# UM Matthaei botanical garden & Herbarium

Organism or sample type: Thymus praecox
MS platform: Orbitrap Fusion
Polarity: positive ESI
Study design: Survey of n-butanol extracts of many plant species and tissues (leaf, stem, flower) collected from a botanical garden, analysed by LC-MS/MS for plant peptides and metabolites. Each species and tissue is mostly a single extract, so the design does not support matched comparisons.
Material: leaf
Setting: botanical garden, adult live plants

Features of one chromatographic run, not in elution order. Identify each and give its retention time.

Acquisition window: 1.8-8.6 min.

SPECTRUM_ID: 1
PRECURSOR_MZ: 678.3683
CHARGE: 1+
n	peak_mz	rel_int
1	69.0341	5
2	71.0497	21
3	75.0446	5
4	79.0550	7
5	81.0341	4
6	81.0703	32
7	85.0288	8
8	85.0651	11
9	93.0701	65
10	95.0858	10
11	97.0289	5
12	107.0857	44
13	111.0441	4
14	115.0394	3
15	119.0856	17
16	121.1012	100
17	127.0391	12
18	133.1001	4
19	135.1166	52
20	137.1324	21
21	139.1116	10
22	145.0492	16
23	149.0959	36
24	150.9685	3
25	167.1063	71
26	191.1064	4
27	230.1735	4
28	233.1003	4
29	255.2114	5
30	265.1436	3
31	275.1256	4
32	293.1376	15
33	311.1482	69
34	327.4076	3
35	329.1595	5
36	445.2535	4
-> Likely formula C32H52O14 ([M+NH4]+, ion C32H56NO14+). Estimated probability 0.98. RT = 308 s.
Fragment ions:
- 69.0341 C4H5O+
- 71.0497 C4H7O+
- 75.0446 C3H7O2+
- 79.0550 C6H7+
- 81.0341 C5H5O+
- 81.0703 C6H9+
- 85.0288 C4H5O2+
- 85.0651 C5H9O+
- 93.0701 C7H9+
- 95.0858 C7H11+
- 97.0289 C5H5O2+
- 107.0857 C8H11+
- 119.0856 C9H11+
- 121.1012 C9H13+
- 127.0391 C6H7O3+
- 135.1166 C10H15+
- 137.1324 C10H17+
- 139.1116 C9H15O+
- 145.0492 C6H9O4+
- 149.0959 C10H13O+
- 167.1063 C10H15O2+
- 191.1064 C12H15O2+
- 255.2114 C19H27+
- 329.1595 C16H25O7+

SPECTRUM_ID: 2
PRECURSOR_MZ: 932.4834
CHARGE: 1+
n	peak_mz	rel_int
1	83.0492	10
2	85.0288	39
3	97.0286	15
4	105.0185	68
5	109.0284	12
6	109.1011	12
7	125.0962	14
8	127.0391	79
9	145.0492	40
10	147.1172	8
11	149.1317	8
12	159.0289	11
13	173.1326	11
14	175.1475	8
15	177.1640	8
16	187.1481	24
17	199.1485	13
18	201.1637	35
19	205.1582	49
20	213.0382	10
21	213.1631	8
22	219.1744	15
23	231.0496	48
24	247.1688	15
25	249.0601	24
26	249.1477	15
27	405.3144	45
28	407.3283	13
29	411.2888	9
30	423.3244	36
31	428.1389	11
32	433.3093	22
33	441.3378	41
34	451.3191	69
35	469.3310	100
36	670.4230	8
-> Likely formula C45H70O19 ([M+NH4]+, ion C45H74NO19+). Estimated probability 0.98. RT = 304 s.
Fragment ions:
- 83.0492 C5H7O+
- 85.0288 C4H5O2+
- 97.0286 C5H5O2+
- 105.0185 C3H5O4+
- 109.0284 C6H5O2+
- 109.1011 C8H13+
- 125.0962 C8H13O+
- 127.0391 C6H7O3+
- 145.0492 C6H9O4+
- 147.1172 C11H15+
- 159.0289 C6H7O5+
- 173.1326 C13H17+
- 177.1640 C13H21+
- 187.1481 C14H19+
- 199.1485 C15H19+
- 201.1637 C15H21+
- 219.1744 C15H23O+
- 231.0496 C9H11O7+
- 411.2888 C27H39O3+
- 441.3378 C29H45O3+
- 469.3310 C30H45O4+

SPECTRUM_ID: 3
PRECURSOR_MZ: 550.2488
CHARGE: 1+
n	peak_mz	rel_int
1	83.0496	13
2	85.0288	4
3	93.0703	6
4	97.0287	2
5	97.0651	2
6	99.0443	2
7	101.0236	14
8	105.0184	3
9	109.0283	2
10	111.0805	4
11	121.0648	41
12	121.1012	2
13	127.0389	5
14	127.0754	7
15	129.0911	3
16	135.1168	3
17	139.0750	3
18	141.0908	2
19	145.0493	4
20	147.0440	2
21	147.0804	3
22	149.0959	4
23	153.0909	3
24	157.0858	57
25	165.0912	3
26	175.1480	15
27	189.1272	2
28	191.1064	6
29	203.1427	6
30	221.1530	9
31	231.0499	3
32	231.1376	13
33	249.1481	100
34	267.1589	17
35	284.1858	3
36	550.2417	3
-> Likely formula C24H36O13 ([M+NH4]+, ion C24H40NO13+). Estimated probability 0.99. RT = 308 s.
Fragment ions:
- 83.0496 C5H7O+
- 85.0288 C4H5O2+
- 93.0703 C7H9+
- 101.0236 C4H5O3+
- 111.0805 C7H11O+
- 121.0648 C8H9O+
- 127.0389 C6H7O3+
- 127.0754 C7H11O2+
- 149.0959 C10H13O+
- 157.0858 C8H13O3+
- 175.1480 C13H19+
- 191.1064 C12H15O2+
- 203.1427 C14H19O+
- 231.1376 C15H19O2+
- 249.1481 C15H21O3+
- 267.1589 C15H23O4+

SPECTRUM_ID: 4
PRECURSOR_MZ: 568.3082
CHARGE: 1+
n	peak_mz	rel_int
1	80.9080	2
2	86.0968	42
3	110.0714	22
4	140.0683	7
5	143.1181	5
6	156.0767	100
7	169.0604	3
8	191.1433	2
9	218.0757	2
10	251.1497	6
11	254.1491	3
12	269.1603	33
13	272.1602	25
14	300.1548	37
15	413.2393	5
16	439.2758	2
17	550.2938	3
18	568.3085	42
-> Likely formula C25H41N7O8 ([M+H]+, ion C25H42N7O8+). Class: Polypeptides. Estimated probability 0.97. RT = 225 s.
Fragment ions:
- 86.0968 C5H12N+
- 110.0714 C5H8N3+
- 143.1181 C7H15N2O+
- 156.0767 C6H10N3O2+
- 251.1497 C11H23O6+
- 269.1603 C11H25O7+
- 300.1548 C11H20N6O4+•
- 568.3085 precursor

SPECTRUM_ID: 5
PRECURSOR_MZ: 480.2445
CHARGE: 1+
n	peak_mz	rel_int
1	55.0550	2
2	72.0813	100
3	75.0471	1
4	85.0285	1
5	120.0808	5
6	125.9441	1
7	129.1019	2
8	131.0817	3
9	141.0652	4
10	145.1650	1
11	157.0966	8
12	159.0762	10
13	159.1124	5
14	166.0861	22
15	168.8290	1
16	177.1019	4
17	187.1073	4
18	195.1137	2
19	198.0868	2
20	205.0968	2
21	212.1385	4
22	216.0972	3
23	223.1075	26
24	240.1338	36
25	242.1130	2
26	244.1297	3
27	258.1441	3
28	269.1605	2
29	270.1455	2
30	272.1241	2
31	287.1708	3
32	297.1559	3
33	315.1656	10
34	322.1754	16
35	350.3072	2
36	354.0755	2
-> Likely formula C22H33N5O7 ([M+H]+, ion C22H34N5O7+). Estimated probability 0.98. RT = 238 s.
Ranked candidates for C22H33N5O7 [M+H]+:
- CC(N)C(=O)NC(CO)C(=O)NC(C(=O)NCC(=O)NC(Cc1ccccc1)C(=O)O)C(C)C (in silico): 13%
- other: 87%
Fragment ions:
- 72.0813 C4H10N+
- 120.0808 C8H10N+
- 159.0762 C6H11N2O3+
- 159.1124 C7H15N2O2+
- 166.0861 C9H12NO2+
- 177.1019 C10H13N2O+
- 187.1073 C8H15N2O3+
- 223.1075 C11H15N2O3+

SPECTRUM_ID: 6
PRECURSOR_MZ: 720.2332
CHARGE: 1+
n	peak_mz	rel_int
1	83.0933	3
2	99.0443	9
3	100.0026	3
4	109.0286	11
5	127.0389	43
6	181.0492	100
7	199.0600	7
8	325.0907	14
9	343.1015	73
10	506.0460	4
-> Ion formula C30H42NO19+; adduct and structure open. Class: Tannins. Estimated probability 0.98. RT = 248 s.
Fragment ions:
- 99.0443 C5H7O2+
- 109.0286 C6H5O2+
- 127.0389 C6H7O3+
- 181.0492 C9H9O4+
- 199.0600 C9H11O5+
- 343.1015 C25H13NO+•

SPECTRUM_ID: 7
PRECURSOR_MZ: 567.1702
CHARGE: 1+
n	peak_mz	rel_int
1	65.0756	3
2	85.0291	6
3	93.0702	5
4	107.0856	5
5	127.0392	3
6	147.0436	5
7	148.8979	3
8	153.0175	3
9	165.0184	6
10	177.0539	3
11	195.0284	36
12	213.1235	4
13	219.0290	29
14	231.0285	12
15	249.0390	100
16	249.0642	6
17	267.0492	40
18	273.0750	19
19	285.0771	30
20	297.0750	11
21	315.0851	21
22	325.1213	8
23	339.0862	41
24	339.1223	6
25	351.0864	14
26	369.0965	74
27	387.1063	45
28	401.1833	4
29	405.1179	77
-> Likely formula C26H30O14 ([M+H]+, ion C26H31O14+). Class: Flavonoids. Estimated probability 0.92. RT = 254 s.
Fragment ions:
- 85.0291 C4H5O2+
- 93.0702 C7H9+
- 107.0856 C8H11+
- 147.0436 C9H7O2+
- 165.0184 C8H5O4+
- 195.0284 C9H7O5+
- 219.0290 C11H7O5+
- 231.0285 C12H7O5+
- 249.0390 C12H9O6+
- 285.0771 C16H13O5+
- 339.0862 C19H15O6+
- 339.1223 C20H19O5+
- 369.0965 C20H17O7+
- 405.1179 C20H21O9+

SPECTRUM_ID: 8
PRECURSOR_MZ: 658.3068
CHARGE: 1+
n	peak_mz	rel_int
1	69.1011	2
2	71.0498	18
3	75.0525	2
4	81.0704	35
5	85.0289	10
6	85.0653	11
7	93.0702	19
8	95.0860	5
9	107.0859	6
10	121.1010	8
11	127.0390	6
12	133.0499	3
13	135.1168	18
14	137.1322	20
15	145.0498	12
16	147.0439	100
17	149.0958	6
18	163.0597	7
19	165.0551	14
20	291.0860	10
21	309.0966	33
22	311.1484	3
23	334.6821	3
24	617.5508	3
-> Likely formula C31H44O14 ([M+NH4]+, ion C31H48NO14+). Estimated probability 0.99. RT = 293 s.
Ranked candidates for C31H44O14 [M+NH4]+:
- CC(=CCOC1OC(CO)C(OC(=O)C=Cc2ccc(O)cc2)C(OC2OC(C)C(O)C(O)C2O)C1O)CC=CC(C)(C)OO: 30%
- CC(=CCOC1OC(CO)C(O)C(OC2OC(C)C(OC(=O)C=Cc3ccc(O)cc3)C(O)C2O)C1O)CC=CC(C)(C)OO: 8%
- other: 62%
Fragment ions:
- 71.0498 C4H7O+
- 81.0704 C6H9+
- 85.0289 C4H5O2+
- 85.0653 C5H9O+
- 93.0702 C7H9+
- 95.0860 C7H11+
- 107.0859 C8H11+
- 121.1010 C9H13+
- 127.0390 C6H7O3+
- 135.1168 C10H15+
- 137.1322 C10H17+
- 145.0498 C6H9O4+
- 147.0439 C9H7O2+
- 149.0958 C10H13O+
- 163.0597 C6H11O5+
- 165.0551 C9H9O3+
- 291.0860 C15H15O6+
- 309.0966 C15H17O7+

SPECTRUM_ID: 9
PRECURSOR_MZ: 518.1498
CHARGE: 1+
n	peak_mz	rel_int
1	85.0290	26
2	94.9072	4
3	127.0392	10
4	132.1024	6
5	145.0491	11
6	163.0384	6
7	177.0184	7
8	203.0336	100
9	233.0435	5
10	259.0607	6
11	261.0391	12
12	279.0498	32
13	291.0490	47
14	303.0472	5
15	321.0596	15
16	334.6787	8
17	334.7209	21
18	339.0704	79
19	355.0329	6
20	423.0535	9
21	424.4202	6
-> Likely formula C21H24O14 ([M+NH4]+, ion C21H28NO14+). Estimated probability 0.97. RT = 201 s.
Fragment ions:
- 85.0290 C4H5O2+
- 127.0392 C6H7O3+
- 145.0491 C6H9O4+
- 163.0384 C9H7O3+
- 177.0184 C9H5O4+
- 203.0336 C11H7O4+
- 259.0607 C14H11O5+
- 261.0391 C13H9O6+
- 279.0498 C13H11O7+

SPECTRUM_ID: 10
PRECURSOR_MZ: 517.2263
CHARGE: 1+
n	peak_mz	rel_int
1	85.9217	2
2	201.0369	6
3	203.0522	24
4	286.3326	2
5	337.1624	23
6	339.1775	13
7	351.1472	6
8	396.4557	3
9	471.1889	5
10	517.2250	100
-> Likely formula C22H38O12 ([M+Na]+, ion C22H38NaO12+). Estimated probability 0.97. RT = 216 s.
Ranked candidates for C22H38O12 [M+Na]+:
- C=CC(C)(CCC=C(C)COC1OC(CO)C(O)C(O)C1O)OC1OC(CO)C(O)C(O)C1O (in silico): 11%
- CC(=CCOC1OC(CO)C(O)C(O)C1O)CCC=C(C)COC1OC(CO)C(O)C(O)C1O: 5%
- other: 84%
Fragment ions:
- 201.0369 C6H10NaO6+
- 203.0522 C6H12NaO6+
- 337.1624 C16H26NaO6+
- 339.1775 C16H28NaO6+
- 517.2250 precursor

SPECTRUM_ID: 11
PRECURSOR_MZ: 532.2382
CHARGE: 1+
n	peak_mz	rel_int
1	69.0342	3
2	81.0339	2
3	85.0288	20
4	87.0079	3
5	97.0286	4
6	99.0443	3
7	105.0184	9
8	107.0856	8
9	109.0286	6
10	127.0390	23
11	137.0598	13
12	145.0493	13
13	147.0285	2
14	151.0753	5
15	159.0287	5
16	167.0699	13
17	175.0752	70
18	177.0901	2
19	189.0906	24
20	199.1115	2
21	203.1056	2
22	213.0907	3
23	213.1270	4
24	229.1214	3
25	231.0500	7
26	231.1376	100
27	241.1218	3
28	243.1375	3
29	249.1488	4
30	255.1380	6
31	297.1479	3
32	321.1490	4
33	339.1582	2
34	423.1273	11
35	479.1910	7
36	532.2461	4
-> Likely formula C24H34O12 ([M+NH4]+, ion C24H38NO12+). Estimated probability 0.94. RT = 274 s.
Fragment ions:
- 85.0288 C4H5O2+
- 105.0184 C3H5O4+
- 107.0856 C8H11+
- 109.0286 C6H5O2+
- 127.0390 C6H7O3+
- 137.0598 C8H9O2+
- 145.0493 C6H9O4+
- 151.0753 C9H11O2+
- 159.0287 C6H7O5+
- 167.0699 C9H11O3+
- 175.0752 C11H11O2+
- 189.0906 C12H13O2+
- 231.0500 C9H11O7+
- 231.1376 C15H19O2+
- 255.1380 C17H19O2+
- 479.1910 C24H31O10+ loss of 2 H2O + NH3
- 532.2461 precursor

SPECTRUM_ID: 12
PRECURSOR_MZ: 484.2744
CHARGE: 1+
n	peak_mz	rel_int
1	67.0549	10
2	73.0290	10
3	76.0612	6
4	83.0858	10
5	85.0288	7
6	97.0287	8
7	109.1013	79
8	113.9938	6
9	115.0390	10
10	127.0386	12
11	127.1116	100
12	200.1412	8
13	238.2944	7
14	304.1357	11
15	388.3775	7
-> Likely formula C21H38O11 ([M+NH4]+, ion C21H42NO11+). Estimated probability 0.96. RT = 221 s.
Fragment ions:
- 67.0549 C5H7+
- 73.0290 C3H5O2+
- 83.0858 C6H11+
- 85.0288 C4H5O2+
- 97.0287 C5H5O2+
- 109.1013 C8H13+
- 115.0390 C5H7O3+
- 127.0386 C6H7O3+
- 127.1116 C8H15O+

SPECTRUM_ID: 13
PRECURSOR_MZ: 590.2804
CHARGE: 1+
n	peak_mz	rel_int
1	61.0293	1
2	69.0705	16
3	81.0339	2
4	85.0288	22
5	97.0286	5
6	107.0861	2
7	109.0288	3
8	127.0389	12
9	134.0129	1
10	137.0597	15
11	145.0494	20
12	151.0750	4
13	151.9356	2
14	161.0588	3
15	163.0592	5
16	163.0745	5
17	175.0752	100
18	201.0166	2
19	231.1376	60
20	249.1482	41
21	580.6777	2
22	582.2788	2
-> Likely formula C27H40O13 ([M+NH4]+, ion C27H44NO13+). Class: Organooxygen compounds. Estimated probability 0.99. RT = 276 s.
Fragment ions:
- 69.0705 C5H9+
- 85.0288 C4H5O2+
- 97.0286 C5H5O2+
- 127.0389 C6H7O3+
- 137.0597 C8H9O2+
- 145.0494 C6H9O4+
- 151.0750 C9H11O2+
- 175.0752 C11H11O2+
- 231.1376 C15H19O2+
- 249.1482 C15H21O3+

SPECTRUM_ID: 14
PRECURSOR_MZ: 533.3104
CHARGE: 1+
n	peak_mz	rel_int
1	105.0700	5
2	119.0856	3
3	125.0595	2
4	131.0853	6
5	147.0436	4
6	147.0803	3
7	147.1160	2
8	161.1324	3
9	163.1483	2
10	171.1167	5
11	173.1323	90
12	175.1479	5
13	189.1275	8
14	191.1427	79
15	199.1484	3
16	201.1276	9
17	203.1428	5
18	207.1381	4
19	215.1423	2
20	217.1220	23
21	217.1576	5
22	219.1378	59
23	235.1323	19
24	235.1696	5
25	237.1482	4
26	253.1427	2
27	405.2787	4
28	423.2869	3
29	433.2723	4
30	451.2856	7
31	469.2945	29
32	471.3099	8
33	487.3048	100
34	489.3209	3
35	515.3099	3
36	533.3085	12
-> Ion formula C30H45O8+; adduct and structure open. Estimated probability 1.00. RT = 312 s.
Fragment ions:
- 105.0700 C8H9+
- 131.0853 C10H11+
- 171.1167 C13H15+
- 173.1323 C13H17+
- 175.1479 C13H19+
- 189.1275 C13H17O+
- 191.1427 C13H19O+
- 201.1276 C14H17O+
- 203.1428 C14H19O+
- 207.1381 C13H19O2+
- 217.1220 C14H17O2+
- 219.1378 C14H19O2+
- 235.1696 C15H23O2+
- 451.2856 C29H39O4+ loss of CH6O4
- 469.2945 C29H41O5+ loss of CH2O2 + H2O
- 471.3099 C29H43O5+ loss of CH2O3
- 487.3048 C29H43O6+ loss of CH2O2
- 533.3085 precursor

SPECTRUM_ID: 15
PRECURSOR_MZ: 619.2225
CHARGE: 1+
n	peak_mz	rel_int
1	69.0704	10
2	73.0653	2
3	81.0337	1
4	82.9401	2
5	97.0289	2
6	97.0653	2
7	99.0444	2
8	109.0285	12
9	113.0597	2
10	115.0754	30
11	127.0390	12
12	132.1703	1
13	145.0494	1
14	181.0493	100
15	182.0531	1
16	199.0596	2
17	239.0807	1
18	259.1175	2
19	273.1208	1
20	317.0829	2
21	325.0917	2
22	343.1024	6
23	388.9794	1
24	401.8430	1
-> Best ion formula, uncertain: C27H39O16+. Another ion of the same compound would help confirm this. Estimated probability 0.70. RT = 253 s.
Fragment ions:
- 69.0704 C5H9+
- 109.0285 C6H5O2+
- 115.0754 C6H11O2+
- 127.0390 C6H7O3+
- 181.0493 C9H9O4+
- 343.1024 C15H19O9+
